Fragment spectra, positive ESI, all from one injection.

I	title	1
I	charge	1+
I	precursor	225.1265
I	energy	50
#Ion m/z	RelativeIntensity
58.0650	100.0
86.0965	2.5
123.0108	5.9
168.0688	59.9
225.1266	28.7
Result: Assigned ions: 168.0688 C5H14NO3S+, 123.0108 C3H7O3S+, 58.0650 C3H8N+. Ion formula C8H21N2O3S+; adduct and structure open. Class: Organic sulfonic acids and derivatives. RT 13.3 min.
Candidates for C8H21N2O3S [M]+, with the chance of each: 3-aminopropyl-dimethyl-(3-sulfopropyl)azanium, C[N+](C)(CCCN)CCCS(=O)(=O)O (0.30); not listed (0.70)

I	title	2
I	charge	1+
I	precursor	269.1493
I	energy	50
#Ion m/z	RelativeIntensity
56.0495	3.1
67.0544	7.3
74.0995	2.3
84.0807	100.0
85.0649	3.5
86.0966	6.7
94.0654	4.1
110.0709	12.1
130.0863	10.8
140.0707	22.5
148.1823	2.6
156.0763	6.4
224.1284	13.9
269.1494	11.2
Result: Ion formula probably C13H21N2O4+. RT 13.3 min.

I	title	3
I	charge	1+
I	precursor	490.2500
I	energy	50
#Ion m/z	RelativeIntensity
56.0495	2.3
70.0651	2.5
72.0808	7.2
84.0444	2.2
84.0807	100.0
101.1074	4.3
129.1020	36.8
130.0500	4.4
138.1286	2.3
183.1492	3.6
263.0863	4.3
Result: Peaks explained: 263.0863 C9H15N2O7+, 130.0500 C5H8NO3+, 129.1020 C6H13N2O+, 101.1074 C5H13N2+, 84.0807 C5H10N+, 72.0808 C4H10N+. Ion C20H36N5O9+, likely [M+H]+ of C20H35N5O9; structure open. RT 13.4 min.

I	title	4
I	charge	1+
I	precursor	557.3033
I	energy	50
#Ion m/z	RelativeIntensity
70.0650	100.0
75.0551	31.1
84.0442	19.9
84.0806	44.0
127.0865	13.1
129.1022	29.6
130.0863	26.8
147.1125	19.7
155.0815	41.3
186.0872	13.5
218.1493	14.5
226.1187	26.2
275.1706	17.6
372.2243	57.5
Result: Ion C23H41N8O8+, likely [M+H]+ of C23H40N8O8; structure open. RT 13.4 min.
Candidates for C23H40N8O8 [M+H]+, with the chance of each: CC(NC(=O)CNC(=O)C1CCCN1C(=O)C(CCC(N)=O)NC(=O)CN)C(=O)NC(CCCCN)C(=O)O (in silico) (0.16); not listed (0.84)

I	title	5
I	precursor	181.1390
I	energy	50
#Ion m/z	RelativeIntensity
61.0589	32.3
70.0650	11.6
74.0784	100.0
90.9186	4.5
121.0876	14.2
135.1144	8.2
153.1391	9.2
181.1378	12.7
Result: No annotation. RT 13.2 min.

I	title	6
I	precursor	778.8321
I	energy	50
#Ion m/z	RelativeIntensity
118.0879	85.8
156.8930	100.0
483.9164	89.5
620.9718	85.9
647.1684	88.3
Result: Unknown. RT 13.4 min.

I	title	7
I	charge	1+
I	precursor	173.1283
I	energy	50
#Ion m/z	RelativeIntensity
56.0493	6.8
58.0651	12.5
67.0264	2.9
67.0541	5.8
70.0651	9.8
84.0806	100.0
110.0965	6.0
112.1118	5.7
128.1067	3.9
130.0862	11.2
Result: Fragment formulas: 130.0862 C6H12NO2+, 84.0806 C5H10N+, 70.0651 C4H8N+. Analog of N-Methyllysine (CNCCCCC(N)C(=O)O); mass difference +12.0000, +C. That gives C8H16N2O2 ([M+H]+). The formula is firmer than the structure. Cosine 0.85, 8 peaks. RT 13.3 min.

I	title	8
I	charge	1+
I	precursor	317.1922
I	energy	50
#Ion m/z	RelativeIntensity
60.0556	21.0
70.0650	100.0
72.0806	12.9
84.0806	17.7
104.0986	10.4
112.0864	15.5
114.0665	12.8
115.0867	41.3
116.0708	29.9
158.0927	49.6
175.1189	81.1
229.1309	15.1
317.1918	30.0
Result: Main product ions: 175.1189 C6H15N4O2+, 158.0927 C6H12N3O2+, 115.0867 C5H11N2O+, 70.0650 C4H8N+. Ion C12H25N6O4+, likely [M+H]+ of C12H24N6O4; structure open. RT 13.3 min.
Candidates for C12H24N6O4 [M+H]+, with the chance of each: alanylalanylarginine, CC(N)C(=O)NC(C)C(=O)NC(CCCN=C(N)N)C(=O)O (0.39); not listed (0.61)

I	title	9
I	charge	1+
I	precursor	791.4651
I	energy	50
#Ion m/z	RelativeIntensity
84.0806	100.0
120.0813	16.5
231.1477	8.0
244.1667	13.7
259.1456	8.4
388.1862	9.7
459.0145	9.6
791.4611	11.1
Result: Unassigned. RT 13.4 min.

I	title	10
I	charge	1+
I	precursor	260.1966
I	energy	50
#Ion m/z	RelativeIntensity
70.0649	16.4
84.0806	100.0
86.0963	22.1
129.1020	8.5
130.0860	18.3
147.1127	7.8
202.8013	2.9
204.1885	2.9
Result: Fragments: 86.0963 C5H12N+, 84.0806 C5H10N+. Ion C12H26N3O3+, likely [M+H]+ of C12H25N3O3; structure open. RT 13.6 min.

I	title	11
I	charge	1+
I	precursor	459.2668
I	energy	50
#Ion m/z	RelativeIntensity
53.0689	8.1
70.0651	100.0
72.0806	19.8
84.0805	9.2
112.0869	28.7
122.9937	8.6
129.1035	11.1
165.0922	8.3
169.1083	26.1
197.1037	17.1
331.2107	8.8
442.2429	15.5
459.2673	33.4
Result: Fragment formulas: 169.1083 C7H13N4O+, 112.0869 C5H10N3+, 72.0806 C4H10N+, 70.0651 C4H8N+. Ion C18H35N8O6+, likely [M+H]+ of C18H34N8O6; structure open. RT 13.4 min.

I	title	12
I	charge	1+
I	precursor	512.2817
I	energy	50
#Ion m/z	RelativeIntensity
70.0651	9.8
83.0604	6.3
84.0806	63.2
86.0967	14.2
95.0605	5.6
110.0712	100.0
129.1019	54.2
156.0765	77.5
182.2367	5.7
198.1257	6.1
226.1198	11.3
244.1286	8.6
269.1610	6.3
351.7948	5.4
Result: Peaks explained: 156.0765 C6H10N3O2+, 129.1019 C6H13N2O+, 110.0712 C5H8N3+, 84.0806 C5H10N+. Ion C22H38N7O7+, likely [M+H]+ of C22H37N7O7; structure open. RT 13.3 min.

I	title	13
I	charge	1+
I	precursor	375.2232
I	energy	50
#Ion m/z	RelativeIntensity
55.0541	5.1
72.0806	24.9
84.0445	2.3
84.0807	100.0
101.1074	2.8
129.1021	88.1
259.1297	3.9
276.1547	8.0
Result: Main product ions: 276.1547 C11H22N3O5+, 129.1021 C6H13N2O+, 84.0807 C5H10N+, 72.0806 C4H10N+, 55.0541 C4H7+. Ion C16H31N4O6+, likely [M+H]+ of C16H30N4O6; structure open. RT 13.4 min.
Candidates for C16H30N4O6 [M+H]+, with the chance of each: Lys-Glu-Val, CC(C)C(NC(=O)C(CCC(=O)O)NC(=O)C(N)CCCCN)C(=O)O (0.49); Glu-Lys-Val, CC(C)C(NC(=O)C(CCCCN)NC(=O)C(N)CCC(=O)O)C(=O)O (0.04); not listed (0.47)

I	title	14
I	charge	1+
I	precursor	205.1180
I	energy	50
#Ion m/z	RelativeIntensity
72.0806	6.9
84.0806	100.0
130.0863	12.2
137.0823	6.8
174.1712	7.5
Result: Assigned ions: 130.0863 C6H12NO2+, 84.0806 C5H10N+, 72.0806 C4H10N+. Ion C8H17N2O4+, likely [M+H]+ of C8H16N2O4; structure open. RT 13.5 min.
Candidates for C8H16N2O4 [M+H]+, with the chance of each: CML - carboxymethyl lysine, NC(CCCCNCC(=O)O)C(=O)O (0.28); not listed (0.72)

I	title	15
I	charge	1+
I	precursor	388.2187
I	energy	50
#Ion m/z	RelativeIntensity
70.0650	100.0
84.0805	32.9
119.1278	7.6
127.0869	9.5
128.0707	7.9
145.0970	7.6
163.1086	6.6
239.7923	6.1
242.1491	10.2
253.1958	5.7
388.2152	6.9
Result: Assigned ions: 84.0805 C5H10N+, 70.0650 C4H8N+. Ion C16H30N5O6+, likely [M+H]+ of C16H29N5O6; structure open. Class: Polypeptides. RT 13.4 min.

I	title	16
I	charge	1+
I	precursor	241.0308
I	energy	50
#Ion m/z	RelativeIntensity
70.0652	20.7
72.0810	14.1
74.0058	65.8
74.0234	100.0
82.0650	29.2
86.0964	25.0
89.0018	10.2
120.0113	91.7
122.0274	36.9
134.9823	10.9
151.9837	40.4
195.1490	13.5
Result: Level 3: C6H12N2O4S2 | [M+H]+ | Cystine or isomer | NC(CSSCC(N)C(=O)O)C(=O)O. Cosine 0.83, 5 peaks. RT 13.5 min.

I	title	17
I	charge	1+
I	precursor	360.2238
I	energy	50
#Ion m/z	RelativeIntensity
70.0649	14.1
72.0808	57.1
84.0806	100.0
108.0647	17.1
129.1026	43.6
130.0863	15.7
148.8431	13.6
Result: Fragments: 130.0863 C6H12NO2+, 129.1026 C6H13N2O+, 108.0647 C3H10NO3+, 84.0806 C5H10N+, 72.0808 C4H10N+, 70.0649 C4H8N+. Ion C15H30N5O5+, likely [M+H]+ of C15H29N5O5; structure open. RT 13.6 min.

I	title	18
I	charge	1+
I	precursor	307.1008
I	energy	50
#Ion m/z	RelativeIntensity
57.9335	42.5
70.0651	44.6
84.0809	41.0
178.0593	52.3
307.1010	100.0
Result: Ion C11H16N4NaO5+, likely [M+Na]+ of C11H16N4O5; structure open. Another ion of the same compound would help confirm this. RT 13.5 min.

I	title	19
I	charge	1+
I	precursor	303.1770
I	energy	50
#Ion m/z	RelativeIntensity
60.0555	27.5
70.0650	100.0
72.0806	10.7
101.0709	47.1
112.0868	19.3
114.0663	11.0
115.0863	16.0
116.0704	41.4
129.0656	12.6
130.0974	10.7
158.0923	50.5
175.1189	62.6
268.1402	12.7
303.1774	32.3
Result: Main product ions: 175.1189 C6H15N4O2+, 70.0650 C4H8N+. Ion formula C11H23N6O4+; adduct and structure open. RT 13.5 min.

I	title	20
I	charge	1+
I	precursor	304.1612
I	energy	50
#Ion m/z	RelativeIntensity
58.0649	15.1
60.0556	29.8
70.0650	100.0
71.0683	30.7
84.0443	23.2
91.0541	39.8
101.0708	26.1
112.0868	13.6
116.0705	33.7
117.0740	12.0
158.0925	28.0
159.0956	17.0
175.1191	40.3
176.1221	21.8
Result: Ion C11H22N5O5+, likely [M+H]+ of C11H21N5O5; structure open. RT 13.5 min.

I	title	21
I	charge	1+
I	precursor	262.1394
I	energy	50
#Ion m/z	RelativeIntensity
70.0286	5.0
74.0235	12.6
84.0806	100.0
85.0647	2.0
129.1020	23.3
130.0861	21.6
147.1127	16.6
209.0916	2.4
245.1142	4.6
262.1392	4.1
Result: Main product ions: 147.1127 C6H15N2O2+, 130.0861 C6H12NO2+, 129.1020 C6H13N2O+, 84.0806 C5H10N+, 74.0235 C2H4NO2+, 70.0286 C3H4NO+. Ion C10H20N3O5+, likely [M+H]+ of C10H19N3O5; structure open. RT 13.4 min.
Candidates for C10H19N3O5 [M+H]+, with the chance of each: Aspartylysine, NCCCCC(NC(=O)CC(N)C(=O)O)C(=O)O (0.48); Alpha-Aspartyl-lysine, NCCCCC(NC(=O)C(N)CC(=O)O)C(=O)O (0.03); not listed (0.49)

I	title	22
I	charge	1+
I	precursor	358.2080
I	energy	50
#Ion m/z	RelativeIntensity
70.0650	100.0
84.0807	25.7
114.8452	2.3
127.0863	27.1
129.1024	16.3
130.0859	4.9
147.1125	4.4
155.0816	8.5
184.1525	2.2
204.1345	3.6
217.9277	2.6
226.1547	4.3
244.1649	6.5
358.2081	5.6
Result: Peaks explained: 127.0863 C6H11N2O+, 84.0807 C5H10N+, 70.0650 C4H8N+. Ion C15H28N5O5+, likely [M+H]+ of C15H27N5O5; structure open. RT 13.3 min.

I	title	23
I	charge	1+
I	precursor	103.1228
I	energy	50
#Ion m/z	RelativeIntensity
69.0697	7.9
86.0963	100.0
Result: Cadaverine, NCCCCCN; C5H14N2, [M+H]+. No standard was run. RT 13.4 min.
Candidates for C5H14N2 [M+H]+, with the chance of each: Cadaverine, NCCCCCN (0.91); not listed (0.09)

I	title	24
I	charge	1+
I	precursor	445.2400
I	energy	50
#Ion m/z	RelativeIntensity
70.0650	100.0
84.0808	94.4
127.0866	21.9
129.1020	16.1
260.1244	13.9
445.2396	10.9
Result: Ion C18H33N6O7+, likely [M+H]+ of C18H32N6O7; structure open. RT 13.4 min.

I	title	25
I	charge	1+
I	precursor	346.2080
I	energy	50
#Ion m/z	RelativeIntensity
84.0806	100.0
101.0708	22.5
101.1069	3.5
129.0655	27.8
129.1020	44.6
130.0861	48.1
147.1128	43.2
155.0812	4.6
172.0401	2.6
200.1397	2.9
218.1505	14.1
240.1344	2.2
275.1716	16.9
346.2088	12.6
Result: Assigned ions: 147.1128 C6H15N2O2+, 130.0861 C6H12NO2+, 129.1020 C6H13N2O+, 129.0655 C5H9N2O2+, 101.0708 C4H9N2O+, 84.0806 C5H10N+. Ion C14H28N5O5+, likely [M+H]+ of C14H27N5O5; structure open. RT 13.3 min.
Candidates for C14H27N5O5 [M+H]+, with the chance of each: CC(N)C(=O)NCC(=O)NC(C)C(=O)NC(CCCCN)C(=O)O (in silico) (0.18); not listed (0.82)

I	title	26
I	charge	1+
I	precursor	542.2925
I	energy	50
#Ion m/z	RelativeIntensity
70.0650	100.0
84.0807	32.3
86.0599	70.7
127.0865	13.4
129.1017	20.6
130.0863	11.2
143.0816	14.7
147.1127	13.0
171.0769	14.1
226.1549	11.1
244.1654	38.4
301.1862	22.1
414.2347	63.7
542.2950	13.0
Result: Main product ions: 414.2347 C18H32N5O6+, 86.0599 C4H8NO+, 70.0650 C4H8N+. Ion C23H40N7O8+, likely [M+H]+ of C23H39N7O8; structure open. RT 13.4 min.
Candidates for C23H39N7O8 [M+H]+, with the chance of each: CC(NC(=O)CN)C(=O)N1CC(O)CC1C(=O)NCC(=O)N1CCCC1C(=O)NC(CCCCN)C(=O)O (in silico) (0.12); not listed (0.88)

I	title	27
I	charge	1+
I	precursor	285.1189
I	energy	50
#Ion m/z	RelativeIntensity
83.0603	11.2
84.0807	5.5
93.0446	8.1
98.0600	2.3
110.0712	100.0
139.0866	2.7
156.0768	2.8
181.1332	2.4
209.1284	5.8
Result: Assigned ions: 110.0712 C5H8N3+, 93.0446 C5H5N2+, 83.0603 C4H7N2+. Level 3: related to the [M+H]+ ion of N-Acetylhistidine, CC(=O)NC(Cc1cnc[nH]1)C(=O)O, with +C3H5NO2 (+87.0320 Da). Formula C11H16N4O5, [M+H]+. The formula is firmer than the structure. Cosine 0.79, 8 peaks. RT 13.5 min.

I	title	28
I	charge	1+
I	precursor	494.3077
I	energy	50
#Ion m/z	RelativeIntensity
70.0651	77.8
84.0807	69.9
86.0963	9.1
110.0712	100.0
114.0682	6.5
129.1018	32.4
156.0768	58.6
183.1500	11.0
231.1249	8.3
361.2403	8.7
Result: Ion C23H40N7O5+, likely [M+H]+ of C23H39N7O5; structure open. RT 13.5 min.

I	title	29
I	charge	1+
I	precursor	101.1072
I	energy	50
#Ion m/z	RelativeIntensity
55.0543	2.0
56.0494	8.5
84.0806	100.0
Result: Ion C5H13N2+, likely [M+H]+ of C5H12N2; structure open. RT 13.3 min.
Candidates for C5H12N2 [M+H]+, with the chance of each: piperidin-3-amine, NC1CCCNC1 (0.17); piperidin-4-amine, NC1CCNCC1 (0.12); NCC1CCCN1 (0.11); not listed (0.60)

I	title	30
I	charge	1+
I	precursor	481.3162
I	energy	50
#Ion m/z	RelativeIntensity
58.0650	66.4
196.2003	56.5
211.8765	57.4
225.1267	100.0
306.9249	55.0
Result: Unknown. RT 13.3 min.

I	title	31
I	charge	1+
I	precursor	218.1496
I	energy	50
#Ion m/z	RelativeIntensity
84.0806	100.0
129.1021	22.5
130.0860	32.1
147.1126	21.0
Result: Peaks explained: 130.0860 C6H12NO2+, 84.0806 C5H10N+. Ion formula C9H20N3O3+; adduct and structure open. RT 13.5 min.

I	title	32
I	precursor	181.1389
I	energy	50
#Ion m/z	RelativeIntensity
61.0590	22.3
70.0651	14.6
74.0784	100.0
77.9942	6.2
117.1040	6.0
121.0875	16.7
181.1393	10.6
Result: No confident match or formula. RT 13.3 min.

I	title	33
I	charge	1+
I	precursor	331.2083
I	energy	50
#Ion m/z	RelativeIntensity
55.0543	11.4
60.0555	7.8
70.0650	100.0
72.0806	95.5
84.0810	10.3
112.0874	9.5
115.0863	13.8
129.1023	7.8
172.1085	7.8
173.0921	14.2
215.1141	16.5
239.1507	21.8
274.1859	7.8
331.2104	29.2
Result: Ion C13H27N6O4+, likely [M+H]+ of C13H26N6O4; structure open. RT 13.5 min.

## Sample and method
Mass spectrometer: Thermo Orbitrap Exploris 240
Sample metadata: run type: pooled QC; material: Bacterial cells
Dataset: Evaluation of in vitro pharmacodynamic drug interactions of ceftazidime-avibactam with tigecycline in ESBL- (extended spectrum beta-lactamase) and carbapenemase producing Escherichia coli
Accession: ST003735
